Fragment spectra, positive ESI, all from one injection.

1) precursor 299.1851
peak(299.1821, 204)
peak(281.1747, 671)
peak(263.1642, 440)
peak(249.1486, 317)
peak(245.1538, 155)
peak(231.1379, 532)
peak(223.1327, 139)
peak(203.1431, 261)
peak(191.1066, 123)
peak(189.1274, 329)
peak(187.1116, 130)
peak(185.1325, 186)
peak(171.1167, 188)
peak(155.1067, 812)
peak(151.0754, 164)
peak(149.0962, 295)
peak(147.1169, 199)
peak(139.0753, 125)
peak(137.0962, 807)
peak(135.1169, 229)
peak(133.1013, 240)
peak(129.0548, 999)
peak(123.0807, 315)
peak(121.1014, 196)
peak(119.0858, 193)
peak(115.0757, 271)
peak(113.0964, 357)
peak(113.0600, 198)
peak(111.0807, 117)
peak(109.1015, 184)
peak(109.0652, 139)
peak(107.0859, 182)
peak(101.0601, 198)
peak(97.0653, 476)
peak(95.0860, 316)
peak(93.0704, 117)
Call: Composition C16H27O5+; not identified further. RT 6.4 min.
Annotated peaks: 93.0704 = C7H9+ | 95.0860 = C7H11+ | 97.0653 = C6H9O+ | 101.0601 = C5H9O2+ | 107.0859 = C8H11+ | 109.0652 = C7H9O+ | 109.1015 = C8H13+ | 111.0807 = C7H11O+ | 113.0600 = C6H9O2+ | 113.0964 = C7H13O+ | 115.0757 = C6H11O2+ | 119.0858 = C9H11+ | 129.0548 = C6H9O3+ | 135.1169 = C10H15+ | 139.0753 = C8H11O2+ | 147.1169 = C11H15+ | 149.0962 = C10H13O+ | 151.0754 = C9H11O2+ | 155.1067 = C9H15O2+ | 171.1167 = C13H15+ | 185.1325 = C14H17+ | 187.1116 = C13H15O+ | 189.1274 = C13H17O+ | 203.1431 = C14H19O+ (C2H8O4 lost) | 231.1379 = C15H19O2+ (CH8O3 lost) | 245.1538 = C16H21O2+ (3 H2O lost) | 249.1486 = C15H21O3+ (CH6O2 lost) | 263.1642 = C16H23O3+ (2 H2O lost)

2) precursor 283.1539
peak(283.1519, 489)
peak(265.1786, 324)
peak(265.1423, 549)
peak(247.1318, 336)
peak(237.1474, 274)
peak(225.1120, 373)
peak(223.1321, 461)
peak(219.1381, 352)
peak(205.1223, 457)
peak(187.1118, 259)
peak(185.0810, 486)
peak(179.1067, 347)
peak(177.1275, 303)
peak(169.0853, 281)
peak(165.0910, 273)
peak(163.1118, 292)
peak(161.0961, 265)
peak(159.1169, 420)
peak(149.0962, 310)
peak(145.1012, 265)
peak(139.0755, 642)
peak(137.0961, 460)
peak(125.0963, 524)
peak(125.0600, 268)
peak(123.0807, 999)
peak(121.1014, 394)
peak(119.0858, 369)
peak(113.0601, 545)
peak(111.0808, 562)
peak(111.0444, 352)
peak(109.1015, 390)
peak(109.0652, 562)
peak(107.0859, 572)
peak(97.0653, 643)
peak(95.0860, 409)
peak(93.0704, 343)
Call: Composition C15H23O5+; not identified further. RT 6.6 min.
Annotated peaks: 93.0704 = C7H9+ | 95.0860 = C7H11+ | 97.0653 = C6H9O+ | 107.0859 = C8H11+ | 109.0652 = C7H9O+ | 109.1015 = C8H13+ | 111.0444 = C6H7O2+ | 111.0808 = C7H11O+ | 113.0601 = C6H9O2+ | 119.0858 = C9H11+ | 125.0600 = C7H9O2+ | 125.0963 = C8H13O+ | 139.0755 = C8H11O2+ | 149.0962 = C10H13O+ | 159.1169 = C12H15+ | 161.0961 = C11H13O+ | 163.1118 = C11H15O+ | 165.0910 = C10H13O2+ | 177.1275 = C12H17O+ | 179.1067 = C11H15O2+ | 185.0810 = C9H13O4+ (C6H10O lost) | 187.1118 = C13H15O+ (C2H8O4 lost) | 205.1223 = C13H17O2+ (C2H6O3 lost) | 219.1381 = C14H19O2+ (CH2O2 + H2O lost) | 283.1519 = C15H23O5+ precursor

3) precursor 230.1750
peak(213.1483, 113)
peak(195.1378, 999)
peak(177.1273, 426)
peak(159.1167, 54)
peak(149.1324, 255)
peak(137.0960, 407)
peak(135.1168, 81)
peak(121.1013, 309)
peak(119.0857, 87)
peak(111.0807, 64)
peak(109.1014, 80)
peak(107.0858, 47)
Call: C12H24NO3+; most likely C12H20O3 as [M+NH4]+. No structure assigned. RT 6.7 min.
Annotated peaks: 107.0858 = C8H11+ | 109.1014 = C8H13+ | 111.0807 = C7H11O+ | 119.0857 = C9H11+ | 135.1168 = C10H15+ (C2H9NO3 lost) | 149.1324 = C11H17+ (CH7NO3 lost) | 159.1167 = C12H15+ (H9NO3 lost) | 177.1273 = C12H17O+ (2 H2O + NH3 lost) | 195.1378 = C12H19O2+ (H2O + NH3 lost)

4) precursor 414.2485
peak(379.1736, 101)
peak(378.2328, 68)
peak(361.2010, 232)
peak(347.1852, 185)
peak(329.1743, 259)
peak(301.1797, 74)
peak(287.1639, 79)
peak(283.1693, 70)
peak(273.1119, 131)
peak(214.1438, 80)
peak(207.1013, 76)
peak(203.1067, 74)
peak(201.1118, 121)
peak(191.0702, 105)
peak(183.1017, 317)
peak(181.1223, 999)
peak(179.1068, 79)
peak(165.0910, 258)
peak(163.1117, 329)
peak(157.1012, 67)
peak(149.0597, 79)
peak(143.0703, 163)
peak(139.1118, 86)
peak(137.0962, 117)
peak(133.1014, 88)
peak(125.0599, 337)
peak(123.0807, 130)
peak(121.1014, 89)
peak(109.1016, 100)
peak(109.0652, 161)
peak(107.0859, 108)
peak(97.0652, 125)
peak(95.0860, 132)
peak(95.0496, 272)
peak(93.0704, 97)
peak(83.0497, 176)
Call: C21H36NO7+; most likely C21H32O7 as [M+NH4]+. No structure assigned. RT 6.9 min.
Annotated peaks: 83.0497 = C5H7O+ | 93.0704 = C7H9+ | 95.0496 = C6H7O+ | 95.0860 = C7H11+ | 97.0652 = C6H9O+ | 107.0859 = C8H11+ | 109.0652 = C7H9O+ | 109.1016 = C8H13+ | 125.0599 = C7H9O2+ | 139.1118 = C9H15O+ | 143.0703 = C7H11O3+ | 149.0597 = C9H9O2+ | 157.1012 = C12H13+ | 163.1117 = C11H15O+ | 165.0910 = C10H13O2+ | 179.1068 = C11H15O2+ | 181.1223 = C11H17O2+ | 183.1017 = C10H15O3+ | 191.0702 = C11H11O3+ | 203.1067 = C13H15O2+ | 214.1438 = C11H20NO3+

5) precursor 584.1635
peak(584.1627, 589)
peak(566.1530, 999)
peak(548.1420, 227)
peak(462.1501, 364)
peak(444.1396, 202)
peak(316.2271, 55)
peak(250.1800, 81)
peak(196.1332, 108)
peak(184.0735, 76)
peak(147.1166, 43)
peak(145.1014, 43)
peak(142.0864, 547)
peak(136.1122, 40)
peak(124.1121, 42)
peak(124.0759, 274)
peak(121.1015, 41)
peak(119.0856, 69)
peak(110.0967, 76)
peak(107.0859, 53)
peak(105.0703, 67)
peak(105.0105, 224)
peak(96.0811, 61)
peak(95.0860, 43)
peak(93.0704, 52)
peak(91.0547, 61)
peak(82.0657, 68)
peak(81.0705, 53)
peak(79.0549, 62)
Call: Ion C27H25ClF2N7O4+; neutral C27H24ClF2N7O4, RDBE 18; structure open. RT 6.9 min.
Annotated peaks: 81.0705 = C6H9+ | 82.0657 = C5H8N+ | 95.0860 = C7H11+ | 96.0811 = C6H10N+ | 105.0703 = C8H9+ | 107.0859 = C8H11+ | 110.0967 = C7H12N+ | 119.0856 = C9H11+ | 124.0759 = C7H10NO+ | 124.1121 = C8H14N+ | 136.1122 = C9H14N+ | 142.0864 = C7H12NO2+ | 147.1166 = C11H15+ | 548.1420 = C27H21ClF2N7O2+ (2 H2O lost) | 566.1530 = C27H23ClF2N7O3+ (H2O lost) | 584.1627 = C27H25ClF2N7O4+ precursor

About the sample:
Source given for the study: environmental samples
Mass spectrometer: Q Exactive
Sample: extract: PPL solid-phase extraction; material: seawater dissolved organic matter; method: positive mode
Study: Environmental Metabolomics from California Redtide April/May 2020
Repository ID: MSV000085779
